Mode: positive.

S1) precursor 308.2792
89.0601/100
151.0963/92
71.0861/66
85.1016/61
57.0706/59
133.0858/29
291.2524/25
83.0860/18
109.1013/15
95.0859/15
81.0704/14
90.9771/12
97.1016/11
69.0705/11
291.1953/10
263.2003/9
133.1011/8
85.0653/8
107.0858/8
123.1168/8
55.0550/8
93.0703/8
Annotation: C16H38NO4+; most likely C16H34O4 as [M+NH4]+. No structure assigned. Likely class: Organooxygen compounds. It comes off at 309 s.
Ranked candidates for C16H34O4 [M+NH4]+: 2-[2-(2-decoxyethoxy)ethoxy]ethanol, CCCCCCCCCCOCCOCCOCCO (0.49); 2-[2-[2-(8-methylnonoxy)ethoxy]ethoxy]ethanol, CC(C)CCCCCCCOCCOCCOCCO (0.14); 2-[2-[2-(3-methylnonoxy)ethoxy]ethoxy]ethanol, CCCCCCC(C)CCOCCOCCOCCO (0.06); 2-[2-[2-(7-methylnonoxy)ethoxy]ethoxy]ethanol, CCC(C)CCCCCCOCCOCCOCCO (0.04); none of these (0.27)
Peak formulas, by exact mass: m/z 55.0550 C4H7+; m/z 57.0706 C4H9+; m/z 69.0705 C5H9+; m/z 71.0861 C5H11+; m/z 81.0704 C6H9+; m/z 83.0860 C6H11+; m/z 85.0653 C5H9O+; m/z 85.1016 C6H13+; m/z 93.0703 C7H9+; m/z 95.0859 C7H11+; m/z 97.1016 C7H13+; m/z 107.0858 C8H11+; m/z 109.1013 C8H13+; m/z 123.1168 C9H15+; m/z 133.1011 C10H13+; m/z 151.0963 C6H15O4+

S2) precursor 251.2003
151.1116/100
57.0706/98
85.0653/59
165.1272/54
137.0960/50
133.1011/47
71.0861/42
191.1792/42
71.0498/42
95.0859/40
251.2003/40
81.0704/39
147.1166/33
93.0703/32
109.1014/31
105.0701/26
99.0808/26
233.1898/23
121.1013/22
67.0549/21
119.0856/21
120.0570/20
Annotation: Ion formula C16H27O2+; adduct and structure open. It comes off at 334 s.
Peak formulas, by exact mass: m/z 57.0706 C4H9+; m/z 67.0549 C5H7+; m/z 71.0498 C4H7O+; m/z 71.0861 C5H11+; m/z 81.0704 C6H9+; m/z 85.0653 C5H9O+; m/z 93.0703 C7H9+; m/z 95.0859 C7H11+; m/z 99.0808 C6H11O+; m/z 105.0701 C8H9+; m/z 109.1014 C8H13+; m/z 119.0856 C9H11+; m/z 120.0570 C8H8O+•; m/z 121.1013 C9H13+; m/z 133.1011 C10H13+; m/z 137.0960 C9H13O+; m/z 147.1166 C11H15+; m/z 151.1116 C10H15O+; m/z 165.1272 C11H17O+ loss of C5H10O; m/z 191.1792 C14H23+ loss of C2H4O2; m/z 233.1898 C16H25O+ loss of H2O; m/z 251.2003 precursor

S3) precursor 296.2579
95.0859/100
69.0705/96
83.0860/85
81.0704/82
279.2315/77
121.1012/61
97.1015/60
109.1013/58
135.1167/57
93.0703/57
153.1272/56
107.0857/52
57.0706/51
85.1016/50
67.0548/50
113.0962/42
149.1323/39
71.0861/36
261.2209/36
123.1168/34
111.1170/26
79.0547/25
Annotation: Ion formula C18H34NO2+; adduct and structure open. It comes off at 330 s.
Peak formulas, by exact mass: m/z 57.0706 C4H9+; m/z 67.0548 C5H7+; m/z 69.0705 C5H9+; m/z 71.0861 C5H11+; m/z 79.0547 C6H7+; m/z 81.0704 C6H9+; m/z 83.0860 C6H11+; m/z 85.1016 C6H13+; m/z 93.0703 C7H9+; m/z 95.0859 C7H11+; m/z 97.1015 C7H13+; m/z 107.0857 C8H11+; m/z 109.1013 C8H13+; m/z 111.1170 C8H15+; m/z 113.0962 C7H13O+; m/z 121.1012 C9H13+; m/z 123.1168 C9H15+; m/z 135.1167 C10H15+; m/z 149.1323 C11H17+; m/z 153.1272 C10H17O+; m/z 261.2209 C18H29O+ loss of H2O + NH3; m/z 279.2315 C18H31O2+ loss of NH3

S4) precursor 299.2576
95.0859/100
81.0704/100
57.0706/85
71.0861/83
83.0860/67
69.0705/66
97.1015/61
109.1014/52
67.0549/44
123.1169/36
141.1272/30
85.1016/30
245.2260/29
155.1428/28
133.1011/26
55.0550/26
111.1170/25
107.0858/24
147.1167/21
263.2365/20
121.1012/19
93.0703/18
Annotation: Ion formula C18H35O3+; adduct and structure open. It comes off at 304 s.
Peak formulas, by exact mass: m/z 55.0550 C4H7+; m/z 57.0706 C4H9+; m/z 67.0549 C5H7+; m/z 69.0705 C5H9+; m/z 71.0861 C5H11+; m/z 81.0704 C6H9+; m/z 83.0860 C6H11+; m/z 85.1016 C6H13+; m/z 93.0703 C7H9+; m/z 95.0859 C7H11+; m/z 97.1015 C7H13+; m/z 107.0858 C8H11+; m/z 109.1014 C8H13+; m/z 111.1170 C8H15+; m/z 121.1012 C9H13+; m/z 123.1169 C9H15+; m/z 133.1011 C10H13+; m/z 141.1272 C9H17O+; m/z 147.1167 C11H15+; m/z 155.1428 C10H19O+; m/z 245.2260 C18H29+ loss of 3 H2O; m/z 263.2365 C18H31O+ loss of 2 H2O

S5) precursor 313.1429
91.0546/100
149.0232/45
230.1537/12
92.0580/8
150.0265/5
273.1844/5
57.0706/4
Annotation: Benzyl butyl phthalate, CCCCOC(=O)c1ccccc1C(=O)OCc1ccccc1 or a close isomer (C19H20O4, [M+H]+). It comes off at 342 s.
Ranked candidates for C19H20O4 [M+H]+: Benzyl butyl phthalate, CCCCOC(=O)c1ccccc1C(=O)OCc1ccccc1 (0.91); none of these (0.09)
Peak formulas, by exact mass: m/z 57.0706 C4H9+; m/z 91.0546 C7H7+; m/z 149.0232 C8H5O3+

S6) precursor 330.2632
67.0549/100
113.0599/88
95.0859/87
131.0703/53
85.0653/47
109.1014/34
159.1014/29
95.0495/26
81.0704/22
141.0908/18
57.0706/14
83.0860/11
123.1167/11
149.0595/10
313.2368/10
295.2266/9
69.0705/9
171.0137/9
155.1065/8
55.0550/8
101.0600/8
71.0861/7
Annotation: C18H36NO4+; most likely C18H32O4 as [M+NH4]+. No structure assigned. It comes off at 330 s.
Peak formulas, by exact mass: m/z 55.0550 C4H7+; m/z 57.0706 C4H9+; m/z 67.0549 C5H7+; m/z 69.0705 C5H9+; m/z 71.0861 C5H11+; m/z 81.0704 C6H9+; m/z 83.0860 C6H11+; m/z 85.0653 C5H9O+; m/z 95.0495 C6H7O+; m/z 95.0859 C7H11+; m/z 101.0600 C5H9O2+; m/z 109.1014 C8H13+; m/z 113.0599 C6H9O2+; m/z 123.1167 C9H15+; m/z 131.0703 C6H11O3+; m/z 141.0908 C8H13O2+; m/z 149.0595 C9H9O2+; m/z 155.1065 C9H15O2+; m/z 159.1014 C8H15O3+; m/z 295.2266 C18H31O3+ loss of H2O + NH3

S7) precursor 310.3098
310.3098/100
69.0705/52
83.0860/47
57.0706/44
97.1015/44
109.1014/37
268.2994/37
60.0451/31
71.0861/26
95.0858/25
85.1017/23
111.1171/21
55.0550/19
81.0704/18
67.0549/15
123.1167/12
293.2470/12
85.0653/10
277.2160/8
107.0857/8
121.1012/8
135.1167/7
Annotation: Ion formula C20H40NO+; adduct and structure open. It comes off at 332 s.
Ranked candidates for C20H39NO [M+H]+: N-[(Z)-octadec-9-enyl]acetamide, CCCCCCCCC=CCCCCCCCCNC(C)=O (0.30); none of these (0.70)
Peak formulas, by exact mass: m/z 55.0550 C4H7+; m/z 57.0706 C4H9+; m/z 60.0451 C2H6NO+; m/z 67.0549 C5H7+; m/z 69.0705 C5H9+; m/z 71.0861 C5H11+; m/z 81.0704 C6H9+; m/z 83.0860 C6H11+; m/z 85.0653 C5H9O+; m/z 85.1017 C6H13+; m/z 95.0858 C7H11+; m/z 97.1015 C7H13+; m/z 107.0857 C8H11+; m/z 109.1014 C8H13+; m/z 111.1171 C8H15+; m/z 121.1012 C9H13+; m/z 123.1167 C9H15+; m/z 135.1167 C10H15+; m/z 310.3098 precursor

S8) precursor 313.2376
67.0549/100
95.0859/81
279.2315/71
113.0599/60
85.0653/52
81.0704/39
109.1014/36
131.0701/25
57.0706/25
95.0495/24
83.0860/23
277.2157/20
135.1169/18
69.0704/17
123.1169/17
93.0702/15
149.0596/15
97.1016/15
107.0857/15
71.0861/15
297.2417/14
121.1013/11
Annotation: Ion formula C18H33O4+; adduct and structure open. It comes off at 332 s.
Peak formulas, by exact mass: m/z 57.0706 C4H9+; m/z 67.0549 C5H7+; m/z 69.0704 C5H9+; m/z 71.0861 C5H11+; m/z 81.0704 C6H9+; m/z 83.0860 C6H11+; m/z 85.0653 C5H9O+; m/z 93.0702 C7H9+; m/z 95.0495 C6H7O+; m/z 95.0859 C7H11+; m/z 97.1016 C7H13+; m/z 107.0857 C8H11+; m/z 109.1014 C8H13+; m/z 113.0599 C6H9O2+; m/z 121.1013 C9H13+; m/z 123.1169 C9H15+; m/z 131.0701 C6H11O3+; m/z 135.1169 C10H15+; m/z 149.0596 C9H9O2+

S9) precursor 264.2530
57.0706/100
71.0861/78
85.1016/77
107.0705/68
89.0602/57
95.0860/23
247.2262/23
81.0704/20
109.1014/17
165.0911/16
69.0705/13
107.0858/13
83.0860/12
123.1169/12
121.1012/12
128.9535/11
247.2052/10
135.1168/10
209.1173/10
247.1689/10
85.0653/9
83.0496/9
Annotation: C14H34NO3+; most likely C14H30O3 as [M+NH4]+. No structure assigned. It comes off at 310 s.
Ranked candidates for C14H30O3 [M+NH4]+: 2-(2-decoxyethoxy)ethanol, CCCCCCCCCCOCCOCCO (0.24); 2-[2-(8-methylnonoxy)ethoxy]ethanol, CC(C)CCCCCCCOCCOCCO (0.08); 2-[2-(7-methylnonoxy)ethoxy]ethanol, CCC(C)CCCCCCOCCOCCO (0.04); none of these (0.64)
Peak formulas, by exact mass: m/z 57.0706 C4H9+; m/z 69.0705 C5H9+; m/z 71.0861 C5H11+; m/z 81.0704 C6H9+; m/z 83.0496 C5H7O+; m/z 83.0860 C6H11+; m/z 85.0653 C5H9O+; m/z 85.1016 C6H13+; m/z 95.0860 C7H11+; m/z 107.0705 C4H11O3+; m/z 107.0858 C8H11+; m/z 109.1014 C8H13+; m/z 121.1012 C9H13+; m/z 123.1169 C9H15+; m/z 135.1168 C10H15+

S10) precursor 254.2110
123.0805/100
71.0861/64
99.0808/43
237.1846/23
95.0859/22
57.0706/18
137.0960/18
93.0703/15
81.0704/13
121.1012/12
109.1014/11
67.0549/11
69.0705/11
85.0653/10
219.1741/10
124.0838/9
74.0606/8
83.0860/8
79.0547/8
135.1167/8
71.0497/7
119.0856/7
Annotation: Ion formula C15H28NO2+; adduct and structure open. It comes off at 317 s.
Peak formulas, by exact mass: m/z 57.0706 C4H9+; m/z 67.0549 C5H7+; m/z 69.0705 C5H9+; m/z 71.0497 C4H7O+; m/z 71.0861 C5H11+; m/z 79.0547 C6H7+; m/z 81.0704 C6H9+; m/z 83.0860 C6H11+; m/z 85.0653 C5H9O+; m/z 93.0703 C7H9+; m/z 95.0859 C7H11+; m/z 99.0808 C6H11O+; m/z 109.1014 C8H13+; m/z 119.0856 C9H11+; m/z 121.1012 C9H13+; m/z 123.0805 C8H11O+; m/z 135.1167 C10H15+; m/z 137.0960 C9H13O+; m/z 219.1741 C15H23O+ loss of H2O + NH3; m/z 237.1846 C15H25O2+ loss of NH3

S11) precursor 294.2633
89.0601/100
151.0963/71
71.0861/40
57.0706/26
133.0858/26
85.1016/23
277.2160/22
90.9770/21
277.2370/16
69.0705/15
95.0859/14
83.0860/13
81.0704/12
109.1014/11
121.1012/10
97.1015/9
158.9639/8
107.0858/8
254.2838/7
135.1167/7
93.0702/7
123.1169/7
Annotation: C15H36NO4+; most likely C15H32O4 as [M+NH4]+. No structure assigned. Likely class: Organooxygen compounds. It comes off at 302 s.
Ranked candidates for C15H32O4 [M+NH4]+: 2-[2-(2-nonoxyethoxy)ethoxy]ethanol, CCCCCCCCCOCCOCCOCCO (0.49); 2-[2-[2-(7-methyloctoxy)ethoxy]ethoxy]ethanol, CC(C)CCCCCCOCCOCCOCCO (0.04); 2-[2-[2-(6-methyloctoxy)ethoxy]ethoxy]ethanol, CCC(C)CCCCCOCCOCCOCCO (0.04); none of these (0.43)
Peak formulas, by exact mass: m/z 57.0706 C4H9+; m/z 69.0705 C5H9+; m/z 71.0861 C5H11+; m/z 81.0704 C6H9+; m/z 83.0860 C6H11+; m/z 85.1016 C6H13+; m/z 93.0702 C7H9+; m/z 95.0859 C7H11+; m/z 97.1015 C7H13+; m/z 107.0858 C8H11+; m/z 109.1014 C8H13+; m/z 121.1012 C9H13+; m/z 123.1169 C9H15+; m/z 135.1167 C10H15+; m/z 151.0963 C6H15O4+; m/z 277.2370 C15H33O4+ loss of NH3

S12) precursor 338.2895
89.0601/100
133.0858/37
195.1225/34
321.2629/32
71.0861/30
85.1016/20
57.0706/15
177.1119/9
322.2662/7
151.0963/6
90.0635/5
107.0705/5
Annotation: C17H40NO5+; most likely C17H36O5 as [M+NH4]+. No structure assigned. Likely class: Organooxygen compounds. It comes off at 301 s.
Ranked candidates for C17H36O5 [M+NH4]+: 2-[2-[2-(2-nonoxyethoxy)ethoxy]ethoxy]ethanol, CCCCCCCCCOCCOCCOCCOCCO (0.29); 2-[2-[2-[2-(7-methyloctoxy)ethoxy]ethoxy]ethoxy]ethanol, CC(C)CCCCCCOCCOCCOCCOCCO (0.18); 2-[2-[2-[2-(6-methyloctoxy)ethoxy]ethoxy]ethoxy]ethanol, CCC(C)CCCCCOCCOCCOCCOCCO (0.09); none of these (0.44)
Peak formulas, by exact mass: m/z 57.0706 C4H9+; m/z 71.0861 C5H11+; m/z 85.1016 C6H13+; m/z 107.0705 C4H11O3+; m/z 151.0963 C6H15O4+; m/z 195.1225 C8H19O5+

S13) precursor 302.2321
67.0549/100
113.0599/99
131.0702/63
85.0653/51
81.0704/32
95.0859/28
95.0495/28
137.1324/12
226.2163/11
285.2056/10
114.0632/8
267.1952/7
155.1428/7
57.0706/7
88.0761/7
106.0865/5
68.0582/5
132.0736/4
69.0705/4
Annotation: C16H32NO4+; most likely C16H28O4 as [M+NH4]+. No structure assigned. It comes off at 302 s.
Peak formulas, by exact mass: m/z 57.0706 C4H9+; m/z 67.0549 C5H7+; m/z 69.0705 C5H9+; m/z 81.0704 C6H9+; m/z 85.0653 C5H9O+; m/z 95.0495 C6H7O+; m/z 95.0859 C7H11+; m/z 113.0599 C6H9O2+; m/z 131.0702 C6H11O3+; m/z 137.1324 C10H17+; m/z 155.1428 C10H19O+; m/z 226.2163 C14H28NO+ loss of C2H4O3; m/z 267.1952 C16H27O3+ loss of H2O + NH3; m/z 285.2056 C16H29O4+ loss of NH3

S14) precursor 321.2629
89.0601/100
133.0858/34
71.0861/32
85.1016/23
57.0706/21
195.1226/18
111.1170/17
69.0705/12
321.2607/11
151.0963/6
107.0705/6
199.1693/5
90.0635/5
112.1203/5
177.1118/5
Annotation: C17H37O5+; most likely C17H36O5 as [M+H]+. No structure assigned. Likely class: Organooxygen compounds. It comes off at 302 s.
Ranked candidates for C17H36O5 [M+H]+: 2-[2-[2-(2-nonoxyethoxy)ethoxy]ethoxy]ethanol, CCCCCCCCCOCCOCCOCCOCCO (0.30); 2-[2-[2-[2-(7-methyloctoxy)ethoxy]ethoxy]ethoxy]ethanol, CC(C)CCCCCCOCCOCCOCCOCCO (0.04); none of these (0.66)
Peak formulas, by exact mass: m/z 57.0706 C4H9+; m/z 69.0705 C5H9+; m/z 71.0861 C5H11+; m/z 85.1016 C6H13+; m/z 107.0705 C4H11O3+; m/z 111.1170 C8H15+; m/z 151.0963 C6H15O4+; m/z 195.1226 C8H19O5+; m/z 321.2607 precursor

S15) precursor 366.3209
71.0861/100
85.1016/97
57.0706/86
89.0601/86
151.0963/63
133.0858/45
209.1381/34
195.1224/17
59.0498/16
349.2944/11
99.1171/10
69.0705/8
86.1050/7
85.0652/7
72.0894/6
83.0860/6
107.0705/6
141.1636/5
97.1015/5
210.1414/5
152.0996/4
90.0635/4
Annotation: C19H44NO5+; most likely C19H40O5 as [M+NH4]+. No structure assigned. Likely class: Organooxygen compounds. It comes off at 339 s.
Peak formulas, by exact mass: m/z 57.0706 C4H9+; m/z 59.0498 C3H7O+; m/z 69.0705 C5H9+; m/z 71.0861 C5H11+; m/z 83.0860 C6H11+; m/z 85.0652 C5H9O+; m/z 85.1016 C6H13+; m/z 97.1015 C7H13+; m/z 99.1171 C7H15+; m/z 107.0705 C4H11O3+; m/z 141.1636 C10H21+; m/z 151.0963 C6H15O4+; m/z 195.1224 C8H19O5+; m/z 209.1381 C9H21O5+

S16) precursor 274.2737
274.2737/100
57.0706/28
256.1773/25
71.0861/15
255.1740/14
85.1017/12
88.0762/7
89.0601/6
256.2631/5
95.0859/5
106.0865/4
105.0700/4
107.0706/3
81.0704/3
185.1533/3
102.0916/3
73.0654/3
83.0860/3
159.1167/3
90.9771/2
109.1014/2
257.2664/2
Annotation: Ion formula C16H36NO2+; adduct and structure open. It comes off at 340 s.
Peak formulas, by exact mass: m/z 57.0706 C4H9+; m/z 71.0861 C5H11+; m/z 73.0654 C4H9O+; m/z 81.0704 C6H9+; m/z 83.0860 C6H11+; m/z 85.1017 C6H13+; m/z 95.0859 C7H11+; m/z 109.1014 C8H13+; m/z 256.2631 C16H34NO+ loss of H2O; m/z 274.2737 precursor

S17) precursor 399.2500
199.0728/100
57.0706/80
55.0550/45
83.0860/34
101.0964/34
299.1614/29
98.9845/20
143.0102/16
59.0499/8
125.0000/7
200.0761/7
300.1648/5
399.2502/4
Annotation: Tri(butoxyethyl)phosphate, CCCCOCCOP(=O)(OCCOCCCC)OCCOCCCC; C18H39O7P, [M+H]+. No standard was run. It comes off at 333 s.
Ranked candidates for C18H39O7P [M+H]+: Tri(butoxyethyl)phosphate, CCCCOCCOP(=O)(OCCOCCCC)OCCOCCCC (0.97); none of these (0.03)
Peak formulas, by exact mass: m/z 55.0550 C4H7+; m/z 57.0706 C4H9+ (*CCCC); m/z 59.0499 C3H7O+; m/z 83.0860 C6H11+; m/z 98.9845 H4O4P+; m/z 101.0964 C6H13O+ (*CCOCCCC); m/z 125.0000 C2H6O4P+; m/z 143.0102 C2H8O5P+; m/z 199.0728 C6H16O5P+; m/z 299.1614 C12H28O6P+ (*OP(=O)(OCCOCCCC)OCCOCCCC); m/z 399.2502 precursor

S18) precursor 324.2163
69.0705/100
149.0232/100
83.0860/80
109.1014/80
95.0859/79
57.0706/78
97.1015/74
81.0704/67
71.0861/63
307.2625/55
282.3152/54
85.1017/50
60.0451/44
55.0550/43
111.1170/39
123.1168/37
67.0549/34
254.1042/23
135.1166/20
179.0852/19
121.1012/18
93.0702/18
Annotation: Ion formula C18H30NO4+; adduct and structure open. It comes off at 345 s.
Peak formulas, by exact mass: m/z 55.0550 C4H7+; m/z 57.0706 C4H9+; m/z 67.0549 C5H7+; m/z 69.0705 C5H9+; m/z 71.0861 C5H11+; m/z 81.0704 C6H9+; m/z 83.0860 C6H11+; m/z 85.1017 C6H13+; m/z 93.0702 C7H9+; m/z 95.0859 C7H11+; m/z 97.1015 C7H13+; m/z 109.1014 C8H13+; m/z 111.1170 C8H15+; m/z 121.1012 C9H13+; m/z 123.1168 C9H15+; m/z 135.1166 C10H15+; m/z 149.0232 C8H5O3+

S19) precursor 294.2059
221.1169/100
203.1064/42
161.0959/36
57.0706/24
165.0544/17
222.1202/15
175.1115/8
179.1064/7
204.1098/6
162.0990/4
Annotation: Ion formula C17H28NO3+; adduct and structure open. It comes off at 328 s.
Peak formulas, by exact mass: m/z 57.0706 C4H9+; m/z 161.0959 C11H13O+; m/z 165.0544 C9H9O3+; m/z 175.1115 C12H15O+; m/z 179.1064 C11H15O2+; m/z 221.1169 C13H17O3+ loss of C4H11N

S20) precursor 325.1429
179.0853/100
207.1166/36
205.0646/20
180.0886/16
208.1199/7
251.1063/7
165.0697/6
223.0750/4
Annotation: C20H21O4+; most likely C20H20O4 as [M+H]+. No structure assigned. It comes off at 324 s.
Ranked candidates for C20H20O4 [M+H]+: ethyl 9-(2-ethoxy-2-oxoethyl)fluorene-9-carboxylate, CCOC(=O)CC1(C(=O)OCC)c2ccccc2-c2ccccc21 (0.30); CCOC(=O)C1(C(=O)OCC)Cc2ccccc2-c2ccccc21 (in silico) (0.08); diethyl 2-(9H-fluoren-9-yl)propanedioate, CCOC(=O)C(C(=O)OCC)C1c2ccccc2-c2ccccc21 (0.07); none of these (0.55)
Peak formulas, by exact mass: m/z 165.0697 C13H9+; m/z 179.0853 C14H11+; m/z 205.0646 C15H9O+; m/z 207.1166 C16H15+; m/z 223.0750 C15H11O2+; m/z 251.1063 C17H15O2+ loss of C3H6O2

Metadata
Instrument: Q Exactive
Run type: blank
Study: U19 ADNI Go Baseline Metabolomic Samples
Keywords: plasma
